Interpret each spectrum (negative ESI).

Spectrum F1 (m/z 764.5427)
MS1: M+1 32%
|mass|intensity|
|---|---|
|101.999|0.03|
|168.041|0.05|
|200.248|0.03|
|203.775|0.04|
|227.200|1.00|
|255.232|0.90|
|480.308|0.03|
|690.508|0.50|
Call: phosphatidylcholine; PC 14:0_16:0; C38H76NO8P; [M+CH3COO]-. Branching and the place of the chain on the backbone are not determined. Elutes at 4.9 min. Energy setting: 30.
Assigned peaks: 227.200 C14H27O2-; 255.232 C16H31O2-

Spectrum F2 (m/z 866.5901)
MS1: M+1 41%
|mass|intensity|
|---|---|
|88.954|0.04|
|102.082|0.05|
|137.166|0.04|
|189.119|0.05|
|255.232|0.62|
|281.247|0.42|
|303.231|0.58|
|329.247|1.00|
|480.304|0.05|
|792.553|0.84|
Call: PC 38:5, C46H82NO8P, [M+CH3COO]-; phosphatidylcholine by its class-specific fragments. Elutes at 5.0 min. Energy setting: 30.
Assigned peaks: 255.232 C16H31O2-; 281.247 C18H33O2-; 303.231 C20H31O2-; 329.247 C22H33O2-; 792.553 C45H79NO8P- loss of C3H6O2

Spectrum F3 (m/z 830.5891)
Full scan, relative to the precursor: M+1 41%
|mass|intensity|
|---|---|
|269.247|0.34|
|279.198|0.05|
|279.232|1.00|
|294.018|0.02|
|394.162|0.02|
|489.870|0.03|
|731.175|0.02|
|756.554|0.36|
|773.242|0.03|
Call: Fragments are those of a phosphatidylcholine. Mass fits PC 17:0_18:2, C43H82NO8P, as [M+CH3COO]-. Double-bond positions are not determined. Elutes at 5.4 min. Energy setting: 30.
Assigned peaks: 269.247 C17H33O2-; 279.232 C18H31O2-

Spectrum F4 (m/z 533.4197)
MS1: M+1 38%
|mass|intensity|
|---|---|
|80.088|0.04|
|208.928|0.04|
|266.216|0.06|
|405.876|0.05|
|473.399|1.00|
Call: Ion formula C33H57O5-; adduct and structure open. Elutes at 5.5 min. Energy setting: 30.
Assigned peaks: 473.399 C31H53O3- loss of C2H4O2

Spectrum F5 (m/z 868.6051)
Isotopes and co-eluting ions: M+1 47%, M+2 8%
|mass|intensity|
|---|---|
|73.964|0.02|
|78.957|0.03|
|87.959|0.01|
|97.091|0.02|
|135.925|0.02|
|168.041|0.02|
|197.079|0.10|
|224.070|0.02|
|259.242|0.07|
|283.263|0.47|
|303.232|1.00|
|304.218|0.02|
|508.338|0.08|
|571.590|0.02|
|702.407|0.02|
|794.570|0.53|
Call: PC 18:0_20:4, C46H84NO8P, [M+CH3COO]-; phosphatidylcholine by its class-specific fragments. Elutes at 5.7 min. Energy setting: 30.
Assigned peaks: 259.242 C19H31-; 283.263 C18H35O2-; 303.232 C20H31O2-; 508.338 C25H51NO7P-

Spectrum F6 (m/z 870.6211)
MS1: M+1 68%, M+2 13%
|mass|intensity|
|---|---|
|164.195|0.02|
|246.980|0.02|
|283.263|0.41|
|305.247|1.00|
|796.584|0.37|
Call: phosphatidylcholine; PC 18:0_20:3; C46H86NO8P; [M+CH3COO]-. Elutes at 5.9 min. Energy setting: 30.
Assigned peaks: 283.263 C18H35O2-; 305.247 C20H33O2-; 796.584 C45H83NO8P- loss of C3H6O2

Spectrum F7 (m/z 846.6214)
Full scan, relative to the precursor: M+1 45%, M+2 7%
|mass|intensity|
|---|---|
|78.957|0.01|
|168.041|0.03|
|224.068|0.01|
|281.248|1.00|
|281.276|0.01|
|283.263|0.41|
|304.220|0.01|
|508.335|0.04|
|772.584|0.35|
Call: Level 3: PC 18:0_18:1 | C44H86NO8P | [M+CH3COO]-. Elutes at 6.3 min. Energy setting: 30.
Assigned peaks: 281.248 C18H33O2-; 283.263 C18H35O2-; 772.584 C43H83NO8P- loss of C3H6O2

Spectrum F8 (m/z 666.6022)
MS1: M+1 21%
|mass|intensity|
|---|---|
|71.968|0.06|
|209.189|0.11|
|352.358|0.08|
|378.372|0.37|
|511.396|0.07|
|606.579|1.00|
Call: Ion formula C41H80NO5-; adduct and structure open. Class: Sphingolipids. Elutes at 7.4 min. Energy setting: 30.
Assigned peaks: 209.189 C14H25O-; 352.358 C23H46NO-; 378.372 C25H48NO-; 606.579 C39H76NO3- loss of C2H4O2

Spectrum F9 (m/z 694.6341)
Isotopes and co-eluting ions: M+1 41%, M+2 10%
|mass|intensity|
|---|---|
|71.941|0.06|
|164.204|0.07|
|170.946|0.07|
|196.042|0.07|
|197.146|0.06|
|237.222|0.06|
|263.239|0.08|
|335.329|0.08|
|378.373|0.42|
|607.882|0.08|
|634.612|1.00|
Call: Ion C43H84NO5-, likely [M+CH3COO]- of C41H81NO3; structure open. Class: Sphingolipids. Elutes at 8.0 min. Energy setting: 30.
Assigned peaks: 237.222 C16H29O-; 378.373 C25H48NO-; 634.612 C41H80NO3- loss of C2H4O2

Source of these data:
Sample origin: Homo sapiens
MS platform: Thermo Q Exactive Plus Orbitrap
Material: jejunum lumen supernatant
Time: time point 17
Method: CSH, negative mode
This injection: factor: Time point 17
Data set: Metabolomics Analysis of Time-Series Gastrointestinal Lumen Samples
